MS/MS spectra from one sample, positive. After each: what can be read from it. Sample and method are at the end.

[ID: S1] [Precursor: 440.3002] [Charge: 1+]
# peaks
55.0544 | 5 C4H7+
81.0697 | 9 C6H9+
93.0698 | 8 C7H9+
95.0854 | 8 C7H11+
105.0699 | 7 C8H9+
107.0854 | 7 C8H11+
119.0855 | 6 C9H11+
123.0805 | 5 C8H11O+
131.0852 | 6 C10H11+
133.1007 | 6 C10H13+
143.0856 | 5 C11H11+
145.1007 | 8 C11H13+
157.1011 | 9 C12H13+
159.1167 | 6 C12H15+
171.1171 | 7 C13H15+
183.1164 | 6 C14H15+
195.1162 | 8
199.1485 | 6 C15H19+
209.1313 | 13
227.1431 | 5 C16H19O+
243.1369 | 6
299.2001 | 9
333.2211 | 10
351.2308 | 27 C24H31O2+ (H11NO4 lost)
369.2414 | 100 C24H33O3+ (H9NO3 lost)
387.2521 | 52 C24H35O4+ (2 H2O + NH3 lost)
405.2635 | 10
423.2722 | 6
Level 3: related to the [M+NH4]+ ion of 3-Dehydrocholic acid, CC(CCC(=O)O)C1CCC2C3C(O)CC4CC(=O)CCC4(C)C3CC(O)C12C, with +O (+15.9949 Da). So [M+NH4]+ of C24H38O6. The link is tentative. RT = 329 s

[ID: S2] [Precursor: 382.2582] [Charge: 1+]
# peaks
55.0544 | 8 C4H7+
67.0543 | 5 C5H7+
69.0699 | 8 C5H9+
79.0542 | 5 C6H7+
81.0036 | 3
81.0699 | 5 C6H9+
93.0701 | 7 C7H9+
97.1007 | 4
107.0852 | 5 C8H11+
109.1011 | 6 C8H13+
119.0851 | 5 C9H11+
125.0962 | 5 C8H13O+
137.0960 | 6 C9H13O+
145.8679 | 4
149.0960 | 10 C10H13O+
158.1036 | 4
165.0909 | 84 C10H13O2+
177.0912 | 7 C11H13O2+
182.0500 | 22
189.0901 | 12 C12H13O2+
197.1534 | 8 C12H21O2+
203.1061 | 19 C13H15O2+
219.1568 | 4
250.1122 | 12
283.1683 | 16 C19H23O2+ (C2H13NO3 lost)
291.1573 | 6
301.1795 | 51 C19H25O3+ (C2H11NO2 lost)
319.1899 | 100 C19H27O4+ (C2H9NO lost)
Ion formula C21H36NO5+; adduct and structure open. RT = 363 s

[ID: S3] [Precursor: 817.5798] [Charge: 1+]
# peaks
55.0544 | 4
81.0698 | 10 C6H9+
84.0809 | 8
93.0698 | 6 C7H9+
95.0854 | 8 C7H11+
105.0699 | 11 C8H9+
107.0855 | 9 C8H11+
109.1010 | 5 C8H13+
119.0855 | 10 C9H11+
121.1011 | 6 C9H13+
131.0855 | 6 C10H11+
133.1005 | 8 C10H13+
145.1009 | 13 C11H13+
147.1163 | 9 C11H15+
157.1009 | 7 C12H13+
159.1167 | 14 C12H15+
161.1319 | 5 C12H17+
171.1165 | 6 C13H15+
185.1323 | 8 C14H17+
199.1477 | 7 C15H19+
213.1642 | 10 C16H21+
227.1422 | 5 C16H19O+
227.1792 | 5 C17H23+
245.1527 | 6 C16H21O2+
337.2519 | 5 C24H33O+
355.2625 | 100 C24H35O2+
373.2729 | 75 C24H37O3+
409.3427 | 5
[2M+H]+ of cholic acid (C24H40O5); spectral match. C1CC(C(C)CCC(=O)O)C2(C)C(O)CC3C(C(O)CC4CC(O)CCC43C)C12. Class: Steroids and steroid derivatives. RT = 396 s

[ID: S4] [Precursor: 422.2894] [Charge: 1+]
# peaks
55.0544 | 12 C4H7+
67.0542 | 12 C5H7+
69.0699 | 8 C5H9+
81.0696 | 17 C6H9+
93.0699 | 13 C7H9+
95.0853 | 19 C7H11+
105.0698 | 24 C8H9+
107.0851 | 16 C8H11+
108.0805 | 15
109.1011 | 9 C8H13+
119.0855 | 12 C9H11+
121.1010 | 8 C9H13+
130.0650 | 100
131.0852 | 9 C10H11+
133.1011 | 10 C10H13+
145.1008 | 12 C11H13+
157.1009 | 10 C12H13+
159.1165 | 10 C12H15+
168.1017 | 23 C9H14NO2+
180.1014 | 21 C10H14NO2+
293.1859 | 21
323.2356 | 8 C23H31O+ (CH9NO4 lost)
341.2463 | 12 C23H33O2+ (CH7NO3 lost)
351.2303 | 20 C24H31O2+ (H9NO3 lost)
369.2416 | 41 C24H33O3+ (2 H2O + NH3 lost)
387.2512 | 44 C24H35O4+ (H2O + NH3 lost)
405.2633 | 39 C24H37O5+ (NH3 lost)
422.2905 | 8 C24H40NO5+ (precursor)
Ion formula C24H40NO5+; adduct and structure open. Class: Steroids and steroid derivatives. RT = 353 s

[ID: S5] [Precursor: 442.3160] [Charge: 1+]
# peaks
67.0542 | 6 C5H7+
79.0540 | 6 C6H7+
81.0699 | 11 C6H9+
93.0697 | 15 C7H9+
95.0854 | 12 C7H11+
105.0696 | 11 C8H9+
107.0853 | 9 C8H11+
109.1010 | 7 C8H13+
119.0855 | 12 C9H11+
121.1010 | 7 C9H13+
131.0854 | 8 C10H11+
133.1009 | 8 C10H13+
145.1010 | 14 C11H13+
157.1009 | 7 C12H13+
159.1167 | 9 C12H15+
165.0908 | 14 C10H13O2+
173.1327 | 6 C13H17+
183.1169 | 6 C14H15+
185.1324 | 6 C14H17+
199.1480 | 7 C15H19+
211.1476 | 7 C16H19+
213.1633 | 8 C16H21+
251.1272 | 7
272.1271 | 8
291.1578 | 7
353.2471 | 36 C24H33O2+ (H11NO4 lost)
371.2571 | 100 C24H35O3+ (H9NO3 lost)
389.2689 | 59 C24H37O4+ (2 H2O + NH3 lost)
C24H44NO6+; most likely C24H40O6 as [M+NH4]+. No structure assigned. Class: Steroids and steroid derivatives. RT = 333 s.
Chance of each structure for C24H40O6 [M+NH4]+: 1b,3a,7b-Trihydroxy-5b-cholanoic acid, CC12CCC3C(C(O)CC4CC(O)CC(O)C43C)C1CCC2C(O)CCCC(=O)O, p=5%; CC(CC(O)C(=O)O)C1CC(O)C2C3C(O)CC4CC(O)CCC4(C)C3CCC12C, p=4%; CC(C(O)CC(=O)O)C1CCC2C3C(O)CC4CC(O)CCC4(C)C3CC(O)C12C, p=3%; not listed, p=88%

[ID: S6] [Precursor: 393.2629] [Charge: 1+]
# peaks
67.0541 | 10 C5H7+
79.0541 | 8 C6H7+
81.0697 | 19 C6H9+
91.0542 | 10 C7H7+
93.0698 | 20 C7H9+
95.0854 | 20 C7H11+
105.0701 | 19 C8H9+
107.0854 | 13 C8H11+
109.1011 | 12 C8H13+
119.0856 | 11 C9H11+
131.0853 | 9 C10H11+
133.1009 | 11 C10H13+
135.0804 | 13 C9H11O+
145.1009 | 10 C11H13+
157.1005 | 8 C12H13+
159.1165 | 11 C12H15+
169.1007 | 12 C13H13+
171.1167 | 10 C13H15+
183.1174 | 8 C14H15+
213.1633 | 11 C16H21+
231.1375 | 8 C15H19O2+
281.1903 | 11 C20H25O+
287.0908 | 9
321.2205 | 21 C23H29O+ (H8O4 lost)
339.2303 | 34 C23H31O2+ (3 H2O lost)
357.2412 | 22 C23H33O3+ (2 H2O lost)
375.2520 | 100 C23H35O4+ (H2O lost)
393.2635 | 12 C23H37O5+ (precursor)
Ion formula C23H37O5+; adduct and structure open. RT = 326 s

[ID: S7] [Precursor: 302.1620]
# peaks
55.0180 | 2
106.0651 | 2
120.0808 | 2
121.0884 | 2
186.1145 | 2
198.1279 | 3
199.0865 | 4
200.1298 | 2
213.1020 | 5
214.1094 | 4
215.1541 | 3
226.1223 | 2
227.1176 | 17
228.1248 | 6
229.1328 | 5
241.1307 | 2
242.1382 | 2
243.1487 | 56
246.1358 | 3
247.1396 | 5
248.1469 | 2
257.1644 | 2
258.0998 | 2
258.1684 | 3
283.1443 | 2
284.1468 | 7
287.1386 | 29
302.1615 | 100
Unassigned. RT = 337 s

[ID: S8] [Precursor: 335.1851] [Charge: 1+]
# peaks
55.0545 | 18 C4H7+
67.0542 | 27 C5H7+
79.0541 | 20 C6H7+
81.0698 | 80 C6H9+
91.0540 | 18 C7H7+
93.0698 | 29 C7H9+
95.0854 | 35 C7H11+
97.0646 | 11 C6H9O+
105.0698 | 28 C8H9+
107.0854 | 35 C8H11+
109.0648 | 24 C7H9O+
109.1011 | 31 C8H13+
119.0855 | 12 C9H11+
121.1010 | 10 C9H13+
123.0803 | 10 C8H11O+
123.1168 | 22 C9H15+
127.0752 | 10 C7H11O2+
133.1011 | 37 C10H13+
137.0595 | 10 C8H9O2+
139.0759 | 14 C8H11O2+
149.0959 | 10 C10H13O+
151.1115 | 100 C10H15O+
161.0958 | 54 C11H13O+
165.0544 | 16 C9H9O3+
165.0908 | 12 C10H13O2+
179.1064 | 52 C11H15O2+
299.1639 | 39 C19H23O3+ (2 H2O lost)
317.1738 | 13 C19H25O4+ (H2O lost)
Ion formula C19H27O5+; adduct and structure open. RT = 352 s

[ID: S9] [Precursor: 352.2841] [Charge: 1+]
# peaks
67.0542 | 5 C5H7+
79.0542 | 5 C6H7+
81.0700 | 13 C6H9+
85.0648 | 24 C5H9O+
93.0702 | 8 C7H9+
95.0854 | 7 C7H11+
105.0698 | 9 C8H9+
107.0855 | 9 C8H11+
109.1011 | 6 C8H13+
119.0856 | 8 C9H11+
121.1012 | 8 C9H13+
131.0854 | 11 C10H11+
133.1012 | 7 C10H13+
145.1012 | 7 C11H13+
147.1167 | 6 C11H15+
159.1167 | 21 C12H15+
161.1326 | 8 C12H17+
171.1167 | 8 C13H15+
173.1325 | 11 C13H17+
185.1323 | 5 C14H17+
189.1273 | 6 C13H17O+
199.1476 | 9
225.1636 | 7
241.1950 | 7 C18H25+
281.2263 | 45 C21H29+ (H9NO3 lost)
299.2365 | 100 C21H31O+ (2 H2O + NH3 lost)
317.2465 | 33 C21H33O2+ (H2O + NH3 lost)
352.2847 | 11 C21H38NO3+ (precursor)
C21H38NO3+; most likely C21H34O3 as [M+NH4]+. No structure assigned. Class: Steroids and steroid derivatives. RT = 394 s.
Chance of each structure for C21H34O3 [M+NH4]+: 5alpha-pregnan-3alpha,11beta-diol-20-one, CC(=O)C1CCC2C3CCC4CC(O)CCC4(C)C3C(O)CC12C, p=14%; CC(=O)C1CCC2C3CC(O)C4CC(O)CCC4(C)C3CCC12C, p=10%; 3alpha,12alpha-Dihydroxy-5beta-pregnan-20-one, CC(=O)C1CCC2C3CCC4CC(O)CCC4(C)C3CC(O)C12C, p=4%; CC(=O)C1(O)CCC2C3CCC4CC(O)CCC4(C)C3CCC21C, p=4%; not listed, p=68%

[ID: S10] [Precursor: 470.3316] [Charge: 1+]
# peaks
55.0544 | 14 C4H7+
67.0543 | 23 C5H7+
69.0699 | 50 C5H9+
79.0540 | 14 C6H7+
81.0695 | 27 C6H9+
83.0855 | 18 C6H11+
89.0595 | 57 C4H9O2+
93.0698 | 42 C7H9+
95.0853 | 31 C7H11+
97.0647 | 17 C6H9O+
105.0697 | 11 C8H9+
107.0854 | 30 C8H11+
109.1012 | 20 C8H13+
119.0853 | 10 C9H11+
133.0859 | 27 C6H13O3+
135.1165 | 39 C10H15+
145.1016 | 11 C11H13+
147.1167 | 13 C11H15+
153.1273 | 41 C10H17O+
197.1534 | 100 C12H21O2+
215.1639 | 20 C12H23O3+
259.1897 | 20
301.1545 | 10
303.2163 | 10
399.3252 | 14
417.3346 | 18
435.2950 | 64 C22H43O8+ (H2O + NH3 lost)
453.3054 | 11 C22H45O9+ (NH3 lost)
C22H48NO9+; most likely C22H44O9 as [M+NH4]+. No structure assigned. RT = 338 s.
Chance of each structure for C22H44O9 [M+NH4]+: O=C(CCCCCCCCCO)OCCOCCOCCOCCOCCOCCO (in silico), p=12%; not listed, p=88%

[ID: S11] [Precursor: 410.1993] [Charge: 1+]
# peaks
55.0544 | 7 C4H7+
67.0543 | 8 C5H7+
81.0699 | 14 C6H9+
93.0698 | 10 C7H9+
95.0855 | 41 C7H11+
105.0698 | 6 C8H9+
113.0959 | 23 C7H13O+
123.1168 | 8 C9H15+
141.0907 | 7 C8H13O2+
177.0366 | 32 C10H9OS+
178.0447 | 22 C10H10OS+•
179.0398 | 13 C9H9NOS+•
192.0477 | 12 C10H10NOS+
194.0637 | 13 C10H12NOS+
204.0474 | 10 C11H10NOS+
205.0553 | 15 C11H11NOS+•
206.0633 | 20 C11H12NOS+
210.0582 | 47 C10H12NO2S+
212.1069 | 7 C14H14NO+
220.0788 | 100 C12H14NOS+
221.0499 | 7
222.0581 | 17 C11H12NO2S+
236.0735 | 37 C12H14NO2S+
244.0782 | 11
342.1511 | 9 C20H24NO2S+ (CH8O3 lost)
360.1624 | 42 C20H26NO3S+ (CH6O2 lost)
378.1743 | 10 C20H28NO4S+ (CH4O lost)
392.1880 | 64 C21H30NO4S+ (H2O lost)
Ion formula probably C21H32NO5S+. RT = 379 s

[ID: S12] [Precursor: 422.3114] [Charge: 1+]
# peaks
55.0545 | 48 C4H7+
57.0338 | 32 C3H5O+
67.0542 | 99 C5H7+
69.0699 | 26 C5H9+
71.0855 | 45 C5H11+
79.0541 | 45 C6H7+
81.0698 | 100 C6H9+
83.0853 | 48 C6H11+
91.0542 | 30 C7H7+
93.0698 | 38 C7H9+
95.0855 | 38 C7H11+
97.1011 | 47 C7H13+
99.0802 | 29 C6H11O+
105.0697 | 32 C8H9+
107.0855 | 41 C8H11+
109.1011 | 44 C8H13+
123.1167 | 41 C9H15+
125.0963 | 37 C8H13O+
130.0649 | 28
151.1114 | 29 C10H15O+
159.1170 | 27 C12H15+
173.1172 | 75 C9H17O3+
189.1122 | 45 C9H17O4+
195.1373 | 36 C12H19O2+
215.1637 | 29 C12H23O3+
277.2154 | 85 C18H29O2+
295.2265 | 31 C18H31O3+
387.2523 | 26
Ion formula C21H44NO7+; adduct and structure open. Class: Fatty Acyls. RT = 329 s

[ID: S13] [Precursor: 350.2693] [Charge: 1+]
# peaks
81.0699 | 9 C6H9+
85.0646 | 13
93.0697 | 14 C7H9+
95.0854 | 12 C7H11+
105.0700 | 10 C8H9+
107.0853 | 13 C8H11+
109.1010 | 10 C8H13+
119.0854 | 12 C9H11+
121.1010 | 12 C9H13+
131.0854 | 9 C10H11+
133.1026 | 13
143.0863 | 7 C11H11+
145.1011 | 10 C11H13+
147.1164 | 15
159.1167 | 14 C12H15+
161.1323 | 10
171.1192 | 16
173.1322 | 9
231.1739 | 8
239.1786 | 9
253.1948 | 7
255.2101 | 42
273.2211 | 6
279.2097 | 7 C21H27+ (H9NO3 lost)
297.2206 | 56 C21H29O+ (2 H2O + NH3 lost)
315.2314 | 31 C21H31O2+ (H2O + NH3 lost)
333.2417 | 100 C21H33O3+ (NH3 lost)
350.2665 | 9 C21H36NO3+ (precursor)
Level 3: related to the [M+NH4]+ ion of Digitoxigenin, CC12CCC(O)CC1CCC1C2CCC2(C)C(C3=CC(=O)OC3)CCC12O, with -C2H2O (-42.0106 Da). Likely C21H32O3, observed as [M+NH4]+. The formula is firmer than the structure. RT = 383 s

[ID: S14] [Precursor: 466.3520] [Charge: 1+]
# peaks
55.0544 | 13 C4H7+
67.0542 | 9 C5H7+
69.0697 | 9 C5H9+
79.0541 | 7 C6H7+
81.0699 | 22 C6H9+
86.0962 | 12
93.0698 | 18 C7H9+
95.0851 | 23 C7H11+
105.0697 | 14 C8H9+
107.0851 | 21 C8H11+
109.1010 | 14 C8H13+
119.0853 | 10 C9H11+
121.1009 | 9 C9H13+
123.1165 | 7 C9H15+
126.0217 | 13
131.0851 | 11 C10H11+
132.1018 | 11
145.1010 | 16 C11H13+
157.1009 | 20 C12H13+
159.1167 | 18 C12H15+
171.1165 | 8 C13H15+
173.1327 | 8 C13H17+
183.1163 | 10 C14H15+
197.1317 | 9 C15H17+
211.1474 | 11 C16H19+
395.2935 | 54 C27H39O2+ (H9NO3 lost)
413.3044 | 100 C27H41O3+ (2 H2O + NH3 lost)
431.3120 | 8
Ion formula C27H48NO5+; adduct and structure open. Class: Steroids and steroid derivatives. RT = 377 s

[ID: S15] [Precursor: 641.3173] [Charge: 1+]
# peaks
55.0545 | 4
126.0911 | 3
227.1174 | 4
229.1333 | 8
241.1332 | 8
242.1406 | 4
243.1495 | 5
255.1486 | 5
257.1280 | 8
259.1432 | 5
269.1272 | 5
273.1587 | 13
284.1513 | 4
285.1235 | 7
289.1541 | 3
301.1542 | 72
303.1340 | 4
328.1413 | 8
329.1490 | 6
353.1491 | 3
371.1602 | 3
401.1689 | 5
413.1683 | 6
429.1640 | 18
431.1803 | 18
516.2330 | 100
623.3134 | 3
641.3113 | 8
No annotation. RT = 361 s

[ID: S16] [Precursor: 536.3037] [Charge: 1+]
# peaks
55.0544 | 4 C4H7+
57.0336 | 3 C3H5O+
61.0108 | 19 C2H5S+
75.0262 | 2
81.0697 | 4 C6H9+
85.0104 | 2
85.0283 | 5 C4H5O2+
86.0965 | 2
87.0263 | 32 C4H7S+
93.0695 | 3 C7H9+
95.0853 | 5 C7H11+
105.0004 | 2
105.0363 | 3
105.0697 | 4 C8H9+
107.0854 | 3
109.1010 | 3 C8H13+
119.0853 | 3 C9H11+
121.1014 | 4 C9H13+
133.0317 | 69 C5H9O2S+
147.1162 | 3 C11H15+
368.2579 | 6 C24H34NO2+
385.3091 | 3
386.2689 | 13 C24H36NO3+
404.2783 | 14 C24H38NO4+
483.3054 | 2
501.3254 | 3
518.2923 | 10 C29H44NO5S+ (H2O lost)
536.3027 | 100 C29H46NO6S+ (precursor)
Precursor ion composition C29H46NO6S+; no structure assigned. RT = 339 s

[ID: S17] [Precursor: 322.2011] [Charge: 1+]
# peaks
93.0701 | 1
95.0857 | 2
107.0853 | 1
123.0805 | 2 C8H11O+
135.0802 | 7 C9H11O+
145.1012 | 2
151.0752 | 34 C9H11O2+
158.0725 | 1
163.0752 | 4 C10H11O2+
163.1118 | 4 C11H15O+
173.0957 | 4 C12H13O+
176.0832 | 3
191.1064 | 100 C12H15O2+
219.7869 | 1
305.1743 | 22
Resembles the [M+H]+ spectrum of [4-(4-methoxyphenyl)oxan-4-yl]-piperidin-1-ylmethanone (COc1ccc(C2(C(=O)N3CCCCC3)CCOCC2)cc1, m/z 304.1907); the precursor differs by +H2O. Ion formula C18H28NO4+. The link is tentative. RT = 372 s

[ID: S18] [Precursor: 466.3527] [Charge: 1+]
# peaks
55.0544 | 12 C4H7+
67.0542 | 21 C5H7+
69.0699 | 15 C5H9+
79.0542 | 13 C6H7+
81.0697 | 24 C6H9+
86.0965 | 15
93.0699 | 29 C7H9+
95.0854 | 22 C7H11+
105.0696 | 16 C8H9+
107.0853 | 21 C8H11+
108.0476 | 12
109.1009 | 15 C8H13+
119.0851 | 17 C9H11+
121.1009 | 20 C9H13+
133.1009 | 14 C10H13+
135.0804 | 11 C9H11O+
135.1166 | 13 C10H15+
145.1014 | 27 C11H13+
147.1167 | 10 C11H15+
151.0752 | 18 C9H11O2+
157.1011 | 16 C12H13+
159.1170 | 22 C12H15+
213.1636 | 17 C16H21+
267.2097 | 11
395.2932 | 100 C27H39O2+ (H9NO3 lost)
402.2997 | 21 C25H40NO3+ (C2H8O2 lost)
413.3052 | 90 C27H41O3+ (2 H2O + NH3 lost)
431.3147 | 15 C27H43O4+ (H2O + NH3 lost)
Ion formula C27H48NO5+; adduct and structure open. Class: Steroids and steroid derivatives. RT = 405 s

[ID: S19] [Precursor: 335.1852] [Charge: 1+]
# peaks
55.0544 | 10 C4H7+
67.0543 | 12 C5H7+
79.0542 | 12 C6H7+
81.0697 | 18 C6H9+
85.0648 | 10 C5H9O+
93.0696 | 15 C7H9+
95.0853 | 20 C7H11+
105.0698 | 14 C8H9+
107.0855 | 12 C8H11+
119.0854 | 12 C9H11+
131.0854 | 9 C10H11+
135.0803 | 14 C9H11O+
137.0957 | 10 C9H13O+
145.1010 | 10 C11H13+
165.0908 | 100 C10H13O2+
177.0905 | 17 C11H13O2+
187.1118 | 10 C13H15O+
203.1063 | 26 C13H15O2+
205.0856 | 10 C12H13O3+
215.1419 | 16 C15H19O+
228.1140 | 19 C15H16O2+•
243.1375 | 46 C16H19O2+ (C3H8O3 lost)
261.1481 | 74 C16H21O3+ (C3H6O2 lost)
271.1695 | 11 C18H23O2+ (CH2O2 + H2O lost)
299.1634 | 13 C19H23O3+ (2 H2O lost)
299.1999 | 13
317.1740 | 31 C19H25O4+ (H2O lost)
317.2117 | 14
Ion formula C19H27O5+; adduct and structure open. Class: Benzopyrans. RT = 393 s

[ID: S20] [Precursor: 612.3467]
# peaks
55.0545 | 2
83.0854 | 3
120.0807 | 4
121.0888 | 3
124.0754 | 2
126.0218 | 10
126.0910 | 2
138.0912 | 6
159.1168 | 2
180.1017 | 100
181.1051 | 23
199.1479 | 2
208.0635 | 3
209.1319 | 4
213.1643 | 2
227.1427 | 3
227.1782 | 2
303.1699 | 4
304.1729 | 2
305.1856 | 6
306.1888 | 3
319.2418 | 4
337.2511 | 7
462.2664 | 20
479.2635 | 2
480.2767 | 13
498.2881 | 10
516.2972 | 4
No annotation. RT = 327 s

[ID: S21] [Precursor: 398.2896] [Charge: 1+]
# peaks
79.0539 | 4
81.0698 | 5 C6H9+
83.0854 | 5 C6H11+
93.0698 | 6 C7H9+
95.0854 | 6 C7H11+
105.0700 | 7 C8H9+
107.0854 | 10 C8H11+
119.0854 | 6 C9H11+
131.0854 | 5 C10H11+
133.1009 | 5 C10H13+
143.0854 | 7 C11H11+
145.1010 | 15 C11H13+
147.1166 | 7 C11H15+
157.1011 | 7 C12H13+
159.1166 | 13 C12H15+
171.1166 | 9 C13H15+
185.1320 | 5 C14H17+
199.1485 | 4
217.1224 | 4 C14H17O2+
239.1790 | 6
253.1945 | 52 C19H25+
254.2016 | 5
272.1274 | 14
273.1305 | 16
309.2219 | 4 C22H29O+ (H11NO4 lost)
327.2311 | 100 C22H31O2+ (H9NO3 lost)
345.2419 | 49 C22H33O3+ (2 H2O + NH3 lost)
363.2519 | 11 C22H35O4+ (H2O + NH3 lost)
Ion formula C22H40NO5+; adduct and structure open. Class: Steroids and steroid derivatives. RT = 339 s

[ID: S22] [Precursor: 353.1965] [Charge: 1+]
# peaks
55.0544 | 89 C4H7+
67.0542 | 26 C5H7+
71.0854 | 41 C5H11+
79.0542 | 21 C6H7+
81.0698 | 44 C6H9+
83.0490 | 60 C5H7O+
91.0541 | 40 C7H7+
93.0697 | 84 C7H9+
95.0853 | 29 C7H11+
99.0802 | 25 C6H11O+
101.0596 | 100 C5H9O2+
105.0699 | 29 C8H9+
111.0440 | 98 C6H7O2+
119.0854 | 36 C9H11+
121.0646 | 36 C8H9O+
127.0752 | 72 C7H11O2+
129.0546 | 42 C6H9O3+
131.0857 | 25 C10H11+
133.1010 | 21 C10H13+
139.0753 | 38 C8H11O2+
145.1010 | 24 C11H13+
157.1012 | 30 C12H13+
189.1634 | 42 C14H21+
191.1064 | 27 C12H15O2+
207.1740 | 30 C14H23O+
317.1740 | 65 C19H25O4+ (2 H2O lost)
317.2106 | 46
335.1841 | 50 C19H27O5+ (H2O lost)
C19H29O6+ fits the precursor and fragments; [M+H]+ of C19H28O6. Structure not assigned. RT = 330 s

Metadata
Organism or sample type: Mus musculus
Instrument: Q Exactive
Study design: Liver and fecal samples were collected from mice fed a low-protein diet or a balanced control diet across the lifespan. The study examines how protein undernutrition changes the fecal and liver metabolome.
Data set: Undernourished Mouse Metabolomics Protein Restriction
